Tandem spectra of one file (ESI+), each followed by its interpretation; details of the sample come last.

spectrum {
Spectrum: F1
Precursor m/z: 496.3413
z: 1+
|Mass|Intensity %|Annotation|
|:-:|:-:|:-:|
|86.0971|7|C5H12N+|
|104.1074|81|C5H14NO+|
|125.0007|2||
|184.0733|100|C5H15NO4P+|
|313.2751|3||
|478.3306|11|C24H49NO6P+ (loss of H2O)|
|496.3402|28|C24H51NO7P+ (precursor)|
}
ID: [M+H]+ of LPC 16:0, C24H50NO7P (rule-based lipid annotation). Branching and the place of the chain on the backbone are not determined. RT 6.0 min.

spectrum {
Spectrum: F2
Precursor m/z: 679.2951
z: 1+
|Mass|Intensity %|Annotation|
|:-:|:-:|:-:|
|337.1773|3||
|355.1881|77|C20H28NaO4+|
|517.2412|100|C26H38NaO9+|
|679.2930|42|C32H48NaO14+ (precursor)|
}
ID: Ion formula C32H48NaO14+; adduct and structure open. Likely class: Prenol lipids. Confidence 0.98. RT 6.0 min.

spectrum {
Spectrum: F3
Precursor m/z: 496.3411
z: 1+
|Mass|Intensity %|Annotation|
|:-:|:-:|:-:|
|86.0970|8|C5H12N+|
|104.1074|84|C5H14NO+|
|125.0001|2||
|184.0734|100|C5H15NO4P+|
|313.2740|3||
|478.3303|11|C24H49NO6P+ (loss of H2O)|
|496.3396|32|C24H51NO7P+ (precursor)|
}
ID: Lipid: LPC 16:0 (C24H50NO7P, [M+H]+). RT 6.0 min.

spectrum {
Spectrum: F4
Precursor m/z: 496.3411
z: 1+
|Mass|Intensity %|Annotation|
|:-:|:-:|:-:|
|86.0968|7|C5H12N+|
|104.1074|75|C5H14NO+|
|184.0734|100|C5H15NO4P+|
|313.2744|3||
|478.3290|12|C24H49NO6P+ (loss of H2O)|
|496.3398|30|C24H51NO7P+ (precursor)|
}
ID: lysophosphatidylcholine; LPC 16:0; C24H50NO7P; [M+H]+. The spectrum gives chain length, not branching or attachment site. RT 6.1 min.

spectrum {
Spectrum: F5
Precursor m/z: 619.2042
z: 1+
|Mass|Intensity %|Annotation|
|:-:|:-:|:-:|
|161.1533|2||
|255.2234|2||
|283.0612|11|C16H11O5+|
|295.0606|8|C17H11O5+|
|313.0708|33|C17H13O6+|
|325.0718|3|C18H13O6+|
|337.0703|10|C19H13O6+|
|343.0822|4|C18H15O7+|
|355.0801|4||
|379.0814|5|C21H15O7+|
|397.0914|5|C21H17O8+|
|405.4503|3||
|415.0974|4||
|445.1089|3||
|469.1495|15|C25H25O9+|
|487.1593|100|C25H27O10+|
|619.2032|15|C30H35O14+ (precursor)|
}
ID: Level 3: related to the [M+H]+ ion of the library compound, O=c1c(-c2ccc(O)cc2)coc2c(C3OC(CO)C(O)C(OC4OCC(O)C(O)C4O)C3O)c(O)cc(O)c12, with +C4H6 (+54.0470 Da). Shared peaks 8, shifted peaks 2. Formula C30H34O14, [M+H]+. The scaffold is a hypothesis. RT 6.1 min.

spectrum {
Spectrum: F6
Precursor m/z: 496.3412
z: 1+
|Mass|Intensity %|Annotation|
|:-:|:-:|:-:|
|86.0970|7|C5H12N+|
|104.1074|80|C5H14NO+|
|184.0734|100|C5H15NO4P+|
|313.2736|2||
|478.3303|9|C24H49NO6P+ (loss of H2O)|
|496.3394|30|C24H51NO7P+ (precursor)|
}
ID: Lipid: LPC 16:0 (C24H50NO7P, [M+H]+). RT 6.1 min.

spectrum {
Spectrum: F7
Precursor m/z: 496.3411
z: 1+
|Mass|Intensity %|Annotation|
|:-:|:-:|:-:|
|86.0970|7|C5H12N+|
|104.1074|85|C5H14NO+|
|184.0734|100|C5H15NO4P+|
|313.2748|4||
|478.3307|10|C24H49NO6P+ (loss of H2O)|
|496.3398|30|C24H51NO7P+ (precursor)|
}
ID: Level 3: LPC 16:0 | C24H50NO7P | [M+H]+. RT 6.1 min.

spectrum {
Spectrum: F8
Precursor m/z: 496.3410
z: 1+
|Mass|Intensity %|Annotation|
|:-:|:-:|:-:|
|86.0969|6|C5H12N+|
|104.1074|81|C5H14NO+|
|125.0001|2||
|184.0734|100|C5H15NO4P+|
|258.1108|2||
|313.2744|3||
|478.3292|10|C24H49NO6P+ (loss of H2O)|
|496.3400|31|C24H51NO7P+ (precursor)|
}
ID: lysophosphatidylcholine; LPC 16:0; C24H50NO7P; [M+H]+. Branching and the place of the chain on the backbone are not determined. RT 6.1 min.

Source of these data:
Sample origin: Areca catechu
Instrument: Orbitrap Fusion
Material: leaf
Setting: botanical garden, adult live plants
Data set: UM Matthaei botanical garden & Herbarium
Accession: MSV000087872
